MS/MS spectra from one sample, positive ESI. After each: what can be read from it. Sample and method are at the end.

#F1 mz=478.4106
196.170:100[C12H22NO+] 214.180:77[C12H24NO2+] 311.295:70 460.415:10 95.086:5[C7H11+]
Assignment: Composition C26H56NO6+; not identified further. Likely class: Fatty Acyls. Estimated probability 0.98. RT 12.1 min.

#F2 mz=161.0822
161.082:100[C8H9N4+ (precursor)] 121.063:94[C6H7N3+•] 120.056:61[C6H6N3+ loss of C2H3N] 93.045:20[C5H5N2+ loss of C3H4N2] 79.029:19[C4H3N2+ loss of C4H6N2] 134.071:15[C7H8N3+ loss of HCN] 138.066:11
Assignment: Composition C8H9N4+; not identified further. Estimated probability 1.00. RT 12.2 min.

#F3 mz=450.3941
186.149:100[C10H20NO2+] 154.123:63[C9H16NO+] 109.101:11[C8H13+]
Assignment: Composition C28H52NO3+; not identified further. Estimated probability 1.00. RT 12.1 min.

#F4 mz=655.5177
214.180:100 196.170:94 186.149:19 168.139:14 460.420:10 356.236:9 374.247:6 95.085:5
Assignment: Unassigned. RT 12.2 min.

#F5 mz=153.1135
112.087:100[C5H10N3+ loss of C2H3N] 153.113:68[C7H13N4+ (precursor)] 136.087:44[C7H10N3+ loss of NH3] 95.060:25[C5H7N2+ loss of C2H6N2] 110.071:24[C5H8N3+ loss of C2H5N] 111.092:24[C6H11N2+ loss of CH2N2] 111.080:14 85.076:13[C4H9N2+ loss of C3H4N2] 109.076:8[C6H9N2+ loss of CH4N2] 126.103:5[C6H12N3+ loss of HCN]
Assignment: Composition C7H13N4+; not identified further. Estimated probability 1.00. RT 12.2 min.

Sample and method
Source given for the study: environmental samples
Acquired on: Q Exactive
Study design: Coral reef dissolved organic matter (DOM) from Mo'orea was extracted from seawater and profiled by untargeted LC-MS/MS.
Material: seawater DOM (PPL extract)
Method: Q Exactive LC-MS/MS, PPL extract
Setting: coral reef, Mo'orea
Title: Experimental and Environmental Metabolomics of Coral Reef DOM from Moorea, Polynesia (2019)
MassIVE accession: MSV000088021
